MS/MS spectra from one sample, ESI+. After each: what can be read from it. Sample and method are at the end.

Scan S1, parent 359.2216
81.0705 31 C6H9+
93.0704 24 C7H9+
95.0859 39 C7H11+
105.0703 24 C8H9+
107.0859 31 C8H11+
109.0652 23 C7H9O+
109.1014 23 C8H13+
119.0858 35 C9H11+
121.1013 36
133.1013 31
135.0807 26
145.1014 31
147.1167 29 C11H15+
149.0964 26
157.1013 24 C12H13+
159.1171 30
171.1167 23 C13H15+ loss of C9H16O4
183.1168 22 C14H15+ loss of C8H16O4
281.1539 28 C19H21O2+ loss of C3H10O2
285.1487 22 C18H21O3+ loss of C4H10O
299.1640 33 C19H23O3+ loss of C3H8O
299.2005 29 C20H27O2+ loss of C2H4O2
313.2165 33 C21H29O2+ loss of CH2O2
327.1591 23
327.1957 35 C21H27O3+ loss of CH4O
341.1743 26
341.2108 42 C22H29O3+ loss of H2O
359.2209 100 C22H31O4+ (precursor)
Identity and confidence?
Composition C22H31O4+; not identified further. Confidence 1.00. RT = 10.0 min

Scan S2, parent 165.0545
79.0549 2 C6H7+ loss of C3H2O3
81.0704 5 C6H9+ loss of C3O3
83.0609 1
91.0546 10 C7H7+ loss of C2H2O3
93.0703 4 C7H9+ loss of C2O3
95.0496 26 C6H7O+ loss of C3H2O2
95.0859 11
105.0703 9
107.0605 2
107.0858 9
109.0649 12 C7H9O+ loss of C2O2
109.1015 8
119.0492 4 C8H7O+ loss of CH2O2
119.0856 15
120.0813 2
121.1016 4
123.0442 23 C7H7O2+ loss of C2H2O
123.0806 10
123.1168 2
124.0870 8
137.0596 11 C8H9O2+ loss of CO
137.0957 6
147.0440 6 C9H7O2+ loss of H2O
147.0806 6
147.1064 2
147.1163 8
148.0873 2
165.0546 100 C9H9O3+ (precursor)
Best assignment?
Composition C9H9O3+; not identified further. Confidence 1.00. RT = 10.3 min

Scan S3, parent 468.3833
95.0860 3
101.0601 11 C5H9O2+
109.1016 2
133.1013 2
203.1429 4
213.1847 25 C13H25O2+
219.1743 100 C15H23O+
468.3816 5 C31H50NO2+ (precursor)
Identity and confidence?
Composition C31H50NO2+; not identified further. Confidence 0.97. RT = 10.2 min

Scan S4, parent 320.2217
81.0704 3
83.0497 6 C5H7O+
95.0860 3
99.0444 6 C5H7O2+
119.0858 7 C9H11+
145.1009 3
147.1166 3
159.1167 9
161.1326 7 C12H17+ loss of C7H13NO3
173.1324 6 C13H17+ loss of C6H13NO3
175.1481 20 C13H19+ loss of C6H11NO3
183.1167 3
185.1325 3
199.1478 3
201.1637 43 C15H21+ loss of C4H9NO3
203.1431 40 C14H19O+ loss of C5H11NO2
204.1508 13 C14H20O+•
229.1952 6 C17H25+ loss of C2H5NO3
239.1793 15 C18H23+ loss of CH7NO3
241.1952 5 C18H25+ loss of CH5NO3
257.1898 28 C18H25O+ loss of CH5NO2
259.2053 7 C18H27O+ loss of CH3NO2
261.1483 6 C16H21O3+ loss of C3H9N
267.1743 4
275.2004 5 C18H27O2+ loss of CH3NO
285.1846 28 C19H25O2+ loss of H2O + NH3
303.1953 100 C19H27O3+ loss of NH3
320.2254 4 C19H30NO3+ (precursor)
Best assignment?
Composition C19H30NO3+; not identified further. Confidence 1.00. RT = 10.4 min

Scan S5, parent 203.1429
81.0704 2 C6H9+ loss of C8H10O
91.0546 1 C7H7+ loss of C7H12O
93.0706 1 C7H9+ loss of C7H10O
95.0859 5 C7H11+ loss of C7H8O
97.0652 5 C6H9O+ loss of C8H10
105.0702 4 C8H9+ loss of C6H10O
107.0859 3 C8H11+ loss of C6H8O
109.1012 1 C8H13+ loss of C6H6O
117.0701 2 C9H9+ loss of C5H10O
119.0857 13 C9H11+ loss of C5H8O
123.0805 2
129.0699 1
131.0855 3 C10H11+ loss of C4H8O
133.1012 5
142.0780 1
143.0855 4 C11H11+ loss of C3H8O
145.1011 6
147.0803 3 C10H11O+ loss of C4H8
147.1169 3 C11H15+ loss of C3H4O
157.1011 7 C12H13+ loss of C2H6O
159.1167 9
161.0960 6
161.1324 7 C12H17+ loss of C2H2O
170.1087 3 C13H14+•
175.1118 2 C12H15O+ loss of C2H4
175.1476 1 C13H19+ loss of CO
185.1324 11 C14H17+ loss of H2O
203.1429 100 C14H19O+ (precursor)
What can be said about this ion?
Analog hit: Dihydrojasmonic Acid | CCCCCC1C(=O)CCC1CC(=O)O | [M+H-2H2O]+ | delta +26.0157 | +C2H2. Ion formula C14H19O+. Suggests C2H2 more (two carbons and a double bond). Treat the relationship as a lead only. RT = 10.0 min

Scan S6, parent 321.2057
81.0704 13 C6H9+
93.0702 13 C7H9+
95.0860 16 C7H11+
97.0289 27 C5H5O2+
107.0859 15 C8H11+
109.0651 11 C7H9O+
109.1013 15 C8H13+
119.0860 15 C9H11+
121.1013 16
123.0806 11
133.1012 16
135.0806 13
135.1171 12 C10H15+ loss of C9H14O4
145.1013 12
149.0963 10
159.1168 14
173.1326 10 C13H17+ loss of C6H12O4
177.1274 11 C12H17O+ loss of C7H12O3
187.1118 11 C13H15O+ loss of C6H14O3
191.1431 39 C13H19O+ loss of C6H10O3
219.1379 90 C14H19O2+ loss of C5H10O2
243.1744 10 C17H23O+ loss of C2H6O3
261.1855 14 C17H25O2+ loss of C2H4O2
271.1700 12 C18H23O2+ loss of CH6O2
275.2014 10 C18H27O2+ loss of CH2O2
289.1805 30 C18H25O3+ loss of CH4O
303.1962 13 C19H27O3+ loss of H2O
321.2069 100 C19H29O4+ (precursor)
Best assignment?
Composition C19H29O4+; not identified further. Confidence 1.00. RT = 10.0 min

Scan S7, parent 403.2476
81.0705 48 C6H9+
93.0703 47 C7H9+
95.0862 61 C7H11+
105.0704 44 C8H9+
107.0860 65 C8H11+
109.0654 41 C7H9O+
109.1014 62 C8H13+
119.0857 69 C9H11+
121.1015 69
123.0806 37
123.1171 39 C9H15+
131.0854 36 C10H11+
133.1013 70
135.1170 44 C10H15+
145.1011 63
147.1167 53 C11H15+
149.0960 45
157.1013 36 C12H13+
159.1169 55
161.0959 44
161.1323 37 C12H17+
171.1169 38 C13H15+
173.1327 40 C13H17+
201.1639 41 C15H21+
325.1798 37 C21H25O3+ loss of C3H10O2
371.1827 62
385.2407 40
403.2490 100 C24H35O5+ (precursor)
Which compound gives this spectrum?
Ion C24H35O5+, likely [M+H]+ of C24H34O5; structure open. Confidence 0.74. RT = 10.0 min

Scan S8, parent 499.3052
81.0706 32 C6H9+
93.0702 24 C7H9+
95.0859 41 C7H11+
105.0702 32 C8H9+
107.0857 41 C8H11+
109.0653 22 C7H9O+
109.1014 40 C8H13+
119.0856 29 C9H11+
121.1015 39
123.0807 24
123.1170 33 C9H15+
133.1011 38
135.0802 26
135.1175 22 C10H15+
145.1013 37
147.0809 21 C10H11O+
147.1169 28 C11H15+
149.0962 27
157.1009 23 C12H13+
159.1167 31
161.0956 23
171.1169 26 C13H15+
173.1320 28 C13H17+
175.1111 24 C12H15O+
213.1277 20 C15H17O+
215.1433 23 C15H19O+
481.2939 22 C30H41O5+ loss of H2O
499.3040 100 C30H43O6+ (precursor)
Which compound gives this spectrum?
Composition C30H43O6+; not identified further. Confidence 1.00. RT = 10.3 min

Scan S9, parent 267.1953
81.0704 10 C6H9+ loss of C10H18O3
93.0703 12 C7H9+ loss of C9H18O3
95.0496 2
95.0860 10 C7H11+ loss of C9H16O3
105.0703 6 C8H9+ loss of C8H18O3
107.0858 7 C8H11+ loss of C8H16O3
109.0651 16 C7H9O+ loss of C9H18O2
109.1014 7 C8H13+ loss of C8H14O3
119.0857 5 C9H11+ loss of C7H16O3
121.0650 5 C8H9O+ loss of C8H18O2
121.1013 5
123.1169 5 C9H15+ loss of C7H12O3
131.0857 3
133.1012 9
147.0805 3
147.1168 6 C11H15+ loss of C5H12O3
149.1323 3
151.1117 2
161.0959 6
161.1326 4
163.1480 6 C12H19+ loss of C4H8O3
189.1637 12 C14H21+ loss of C2H6O3
207.1389 3
207.1743 17 C14H23O+ loss of C2H4O2
235.1691 100 C15H23O2+ loss of CH4O
249.1476 3
253.1799 4
267.1960 6 C16H27O3+ (precursor)
Best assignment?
Composition C16H27O3+; not identified further. Confidence 1.00. RT = 9.9 min

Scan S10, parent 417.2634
81.0705 66 C6H9+
93.0704 78 C7H9+
95.0494 44 C6H7O+
95.0861 96 C7H11+
105.0703 58 C8H9+
107.0859 80 C8H11+
109.0650 41 C7H9O+
109.1017 79 C8H13+
119.0857 77 C9H11+
121.1014 76
123.1171 55 C9H15+
131.0856 48 C10H11+
133.1012 100
135.0807 40
135.1170 53 C10H15+
145.1012 76
147.1170 46 C11H15+
149.0957 45
157.1009 42 C12H13+
159.1169 69
161.0965 39
171.1169 49 C13H15+
173.0962 39
173.1328 46 C13H17+
175.1122 53 C12H15O+
185.1332 41 C14H17+
187.1486 43 C14H19+
399.2554 67
What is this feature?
Composition C25H37O5+; not identified further. Confidence 1.00. RT = 10.4 min

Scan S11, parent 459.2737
81.0704 67 C6H9+
93.0704 59 C7H9+
95.0860 94 C7H11+
105.0702 58 C8H9+
107.0858 87 C8H11+
109.0650 54 C7H9O+
109.1014 76 C8H13+
119.0858 75 C9H11+
121.1014 74
123.0804 42
123.1170 58 C9H15+
133.1012 81
135.0804 54
135.1169 50 C10H15+
137.0961 42 C9H13O+
145.1013 55
147.1172 57 C11H15+
149.0961 53
157.1012 42 C12H13+
159.0804 46 C11H11O+
159.1167 56
161.0961 56
173.1323 50 C13H17+
175.1117 47 C12H15O+
185.1323 41 C14H17+
215.1434 42 C15H19O+
441.2664 48
459.2764 100 C27H39O6+ (precursor)
Annotation?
Composition C27H39O6+; not identified further. Confidence 0.99. RT = 9.9 min

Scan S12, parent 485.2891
81.0705 72 C6H9+
93.0703 50 C7H9+
95.0860 100 C7H11+
105.0704 61 C8H9+
107.0858 94 C8H11+
109.1015 83 C8H13+
119.0856 69 C9H11+
121.1015 82
123.1170 53 C9H15+
133.1014 96
135.0808 40
135.1165 50 C10H15+
137.0964 41 C9H13O+
145.1010 69
147.1168 57 C11H15+
149.0962 45
159.1166 53
161.0965 42
161.1324 42 C12H17+
171.1167 42 C13H15+
173.1324 43 C13H17+
175.1117 54 C12H15O+
175.1484 42 C13H19+
189.1278 45 C13H17O+
203.1057 44
233.1541 46 C15H21O2+
313.2739 43
467.3175 42
Which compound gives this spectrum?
Composition C29H41O6+; not identified further. Confidence 0.98. RT = 10.3 min

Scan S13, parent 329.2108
81.0705 17 C6H9+
93.0704 14 C7H9+
95.0860 16 C7H11+
107.0858 37 C8H11+
109.1014 20 C8H13+
119.0856 18 C9H11+
121.1014 17
131.0857 14 C10H11+ loss of C11H18O3
133.1012 20
135.0803 16
145.1014 15
161.0956 14
171.1168 16 C13H15+ loss of C8H14O3
173.0958 14
183.1166 13 C14H15+ loss of C7H14O3
185.1324 20 C14H17+ loss of C7H12O3
187.1118 15 C13H15O+ loss of C8H14O2
199.1118 17 C14H15O+ loss of C7H14O2
213.1276 24 C15H17O+ loss of C6H12O2
227.1431 16 C16H19O+ loss of C5H10O2
255.1372 26 C17H19O2+ loss of C4H10O
255.1743 17 C18H23O+ loss of C3H6O2
269.1541 23 C18H21O2+ loss of C3H8O
269.1901 37 C19H25O+ loss of C2H4O2
297.1852 32 C20H25O2+ loss of CH4O
311.1641 19
311.2007 29 C21H27O2+ loss of H2O
329.2110 100 C21H29O3+ (precursor)
Which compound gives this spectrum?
Composition C21H29O3+; not identified further. Confidence 1.00. RT = 10.3 min

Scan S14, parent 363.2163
81.0705 40 C6H9+
93.0702 5 C7H9+
95.0861 12 C7H11+
105.0704 5 C8H9+
107.0857 7 C8H11+
109.0648 6 C7H9O+
109.1015 7 C8H13+
119.0857 8 C9H11+
121.1011 7
123.0808 4
123.1168 5 C9H15+
133.1012 8
135.0802 4
135.1166 4 C10H15+
137.1324 17 C10H17+
145.1011 7
147.1169 5 C11H15+
157.1012 5 C12H13+
159.1165 7
167.0702 100 C9H11O3+ loss of C12H20O2
173.0960 4
173.1326 6 C13H17+ loss of C8H14O5
195.0652 58 C10H11O4+ loss of C11H20O
227.0912 60 C11H15O5+ loss of C10H16
271.1691 6 C18H23O2+ loss of C3H8O3
285.1852 5 C19H25O2+ loss of C2H6O3
331.1904 5 C20H27O4+ loss of CH4O
345.2464 5
Annotation?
Ion C21H31O5+, likely [M+H]+ of C21H30O5; structure open. Confidence 0.95. RT = 10.4 min

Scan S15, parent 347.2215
81.0706 35 C6H9+
93.0702 33 C7H9+
95.0860 43 C7H11+
105.0702 29 C8H9+
107.0860 46 C8H11+
109.1015 43 C8H13+
119.0858 43 C9H11+
121.1015 50
133.1012 50
145.1012 38
147.1170 34 C11H15+
157.1013 39 C12H13+ loss of C9H18O4
159.1166 42
161.0964 29
171.1168 33 C13H15+ loss of C8H16O4
173.1323 29 C13H17+ loss of C8H14O4
213.1281 29 C15H17O+ loss of C6H14O3
227.1436 35 C16H19O+ loss of C5H12O3
255.1378 28
269.1895 35 C19H25O+ loss of C2H6O3
287.1647 28 C18H23O3+ loss of C3H8O
287.2010 39 C19H27O2+ loss of C2H4O2
297.1855 40 C20H25O2+ loss of CH6O2
301.2164 30 C20H29O2+ loss of CH2O2
315.1589 30
315.1960 52 C20H27O3+ loss of CH4O
329.2118 60 C21H29O3+ loss of H2O
347.2221 100 C21H31O4+ (precursor)
What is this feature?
Composition C21H31O4+; not identified further. Confidence 0.99. RT = 10.1 min

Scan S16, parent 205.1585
81.0705 4 C6H9+ loss of C8H12O
91.0548 2 C7H7+ loss of C7H14O
93.0703 4 C7H9+ loss of C7H12O
95.0860 16 C7H11+ loss of C7H10O
105.0702 5 C8H9+ loss of C6H12O
107.0859 7 C8H11+ loss of C6H10O
109.1016 3 C8H13+ loss of C6H8O
111.0807 4 C7H11O+ loss of C7H10
113.9639 2
119.0857 5 C9H11+ loss of C5H10O
121.0646 2 C8H9O+ loss of C6H12
121.1012 5
123.0808 2
131.0856 5 C10H11+ loss of C4H10O
133.1011 3
135.0804 5
135.1166 3 C10H15+ loss of C4H6O
145.1011 10
147.1166 5 C11H15+ loss of C3H6O
149.0961 5
149.1324 3 C11H17+ loss of C3H4O
159.1168 6
161.1326 3 C12H17+ loss of C2H4O
163.1122 5 C11H15O+ loss of C3H6
163.1483 3 C12H19+ loss of C2H2O
187.1114 2
187.1481 8 C14H19+ loss of H2O
205.1586 100 C14H21O+ (precursor)
Annotation?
Composition C14H21O+; not identified further. Confidence 1.00. RT = 10.3 min

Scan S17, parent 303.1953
81.0704 28 C6H9+
95.0860 28 C7H11+
105.0702 23 C8H9+ loss of C11H18O3
107.0858 32 C8H11+ loss of C11H16O3
109.1015 27 C8H13+ loss of C11H14O3
119.0857 41 C9H11+ loss of C10H16O3
121.1013 28
133.1012 33
135.1171 21 C10H15+ loss of C9H12O3
145.1010 29
147.1167 24 C11H15+ loss of C8H12O3
159.1168 41
173.1323 30 C13H17+ loss of C6H10O3
175.1480 37 C13H19+ loss of C6H8O3
183.1169 27 C14H15+ loss of C5H12O3
187.1478 21 C14H19+ loss of C5H8O3
201.1271 22 C14H17O+ loss of C5H10O2
201.1635 54 C15H21+ loss of C4H6O3
203.1429 63 C14H19O+ loss of C5H8O2
204.1505 24 C14H20O+•
229.1587 26 C16H21O+ loss of C3H6O2
239.1798 24 C18H23+ loss of CH2O2 + H2O
243.1747 35 C17H23O+ loss of C2H4O2
257.1899 38 C18H25O+ loss of CH2O2
271.1693 42 C18H23O2+ loss of CH4O
285.1849 59 C19H25O2+ loss of H2O
285.2206 30
303.1954 100 C19H27O3+ (precursor)
Best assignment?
Composition C19H27O3+; not identified further. Confidence 0.99. RT = 10.4 min

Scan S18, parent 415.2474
81.0704 27 C6H9+
93.0703 28 C7H9+
95.0860 38 C7H11+
105.0703 22 C8H9+
107.0858 32 C8H11+
109.0650 21 C7H9O+
109.1016 27 C8H13+
119.0857 41 C9H11+
121.1012 41
123.1170 22 C9H15+
133.1011 35
135.0804 25
135.1169 21 C10H15+
145.1010 26
147.1167 28 C11H15+
149.0961 25
157.1010 21 C12H13+
159.1169 33
161.0962 20
161.1328 20 C12H17+
163.1116 20 C11H15O+
171.1163 23 C13H15+
173.0958 22
173.1326 23 C13H17+
185.1322 21 C14H17+
383.2250 28
397.2318 27
415.2500 100 C25H35O5+ (precursor)
Annotation?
Composition C25H35O5+; not identified further. Confidence 1.00. RT = 10.3 min

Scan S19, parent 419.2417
81.0705 20 C6H9+
93.0703 20 C7H9+
95.0861 33 C7H11+
105.0701 18 C8H9+
107.0858 30 C8H11+
109.1015 30 C8H13+
111.0808 13 C7H11O+
119.0858 26 C9H11+
121.1014 22
123.0807 16
123.1170 17 C9H15+
131.0854 13 C10H11+
133.1011 25
135.0806 15
135.1168 17 C10H15+
143.0858 13 C11H11+
145.1013 19
147.1168 18 C11H15+
149.0963 15
157.1004 13 C12H13+
159.1170 20
161.1327 12 C12H17+
171.1168 13 C13H15+
173.0964 13
175.1117 15 C12H15O+
387.2201 16
401.2259 15
419.2426 100 C24H35O6+ (precursor)
Best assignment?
Composition C24H35O6+; not identified further. Confidence 0.99. RT = 10.1 min

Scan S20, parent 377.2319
81.0705 16 C6H9+
95.0860 19 C7H11+
105.0702 13 C8H9+
107.0860 21 C8H11+
109.0651 15 C7H9O+
109.1014 22 C8H13+
119.0857 16 C9H11+
121.1012 21
133.1013 19
135.0805 15
145.1013 17
147.1167 14 C11H15+
149.0962 13
157.1012 13 C12H13+
159.1171 14
161.0962 13
173.0959 12
173.1326 14 C13H17+
201.1270 12 C14H17O+ loss of C8H16O4
299.1649 12 C19H23O3+ loss of C3H10O2
299.2010 19 C20H27O2+ loss of C2H6O3
303.1958 32 C19H27O3+ loss of C3H6O2
309.1844 15 C21H25O2+ loss of CH8O3
327.1960 32 C21H27O3+ loss of CH6O2
345.2057 100 C21H29O4+ loss of CH4O
359.2227 23 C22H31O4+ loss of H2O
360.2215 12
377.2342 39 C22H33O5+ (precursor)
Identity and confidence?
Composition C22H33O5+; not identified further. Confidence 1.00. RT = 9.9 min

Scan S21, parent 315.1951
81.0706 14 C6H9+
93.0703 13 C7H9+
95.0860 23 C7H11+
107.0857 20 C8H11+
109.1014 13 C8H13+
119.0857 19 C9H11+ loss of C11H16O3
121.1012 16
131.0853 13 C10H11+ loss of C10H16O3
133.1012 17
145.1011 18
147.1170 14 C11H15+ loss of C9H12O3
157.1011 20 C12H13+ loss of C8H14O3
159.1167 17
171.1169 19 C13H15+ loss of C7H12O3
185.1321 14 C14H17+ loss of C6H10O3
187.1113 14 C13H15O+ loss of C7H12O2
199.1117 15 C14H15O+ loss of C6H12O2
199.1481 13 C15H19+ loss of C5H8O3
209.1326 15 C16H17+ loss of C4H10O3
213.1278 14 C15H17O+ loss of C5H10O2
227.1429 16 C16H19O+ loss of C4H8O2
241.1219 14 C16H17O2+ loss of C4H10O
255.1374 24 C17H19O2+ loss of C3H8O
255.1743 18
269.1900 37
297.1489 15
297.1851 53 C20H25O2+ loss of H2O
315.1954 100 C20H27O3+ (precursor)
Which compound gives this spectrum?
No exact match. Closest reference: 7-hydroxy-10-(hydroxymethyl)-4,8,11,15-tetramethylbicyclo[11.2.0]pentadeca-4,8,14-trien-6-one, CC1=CC(=O)C(O)C(C)=CC(CO)C(C)CC2C=C(C)C2CC1 ([M+H-2H2O]+ 283.2056), shifted by +31.9898 (+O2). Ion formula C20H27O3+. The scaffold is a hypothesis. RT = 9.9 min

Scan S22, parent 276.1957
111.1173 1
112.0395 1
124.0395 30 C6H6NO2+ loss of C11H20
138.0549 13 C7H8NO2+ loss of C10H18
150.0553 1
152.0706 4 C8H10NO2+ loss of C9H16
164.0705 2 C9H10NO2+ loss of C8H16
166.0862 7 C9H12NO2+ loss of C8H14
178.0858 1
180.1017 1 C10H14NO2+ loss of C7H12
192.1018 6 C11H14NO2+ loss of C6H12
194.1173 1
206.1172 2 C12H16NO2+ loss of C5H10
235.1693 1
276.1957 100 C17H26NO2+ (precursor)
Best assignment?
Composition C17H26NO2+; not identified further. Confidence 1.00. RT = 10.1 min

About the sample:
Source given for the study: environmental samples
Mass spectrometer: Q Exactive
Preparation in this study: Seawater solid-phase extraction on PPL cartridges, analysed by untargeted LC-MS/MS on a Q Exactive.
Material: coastal sea water DOM
Extract: PPL solid-phase extraction
Title: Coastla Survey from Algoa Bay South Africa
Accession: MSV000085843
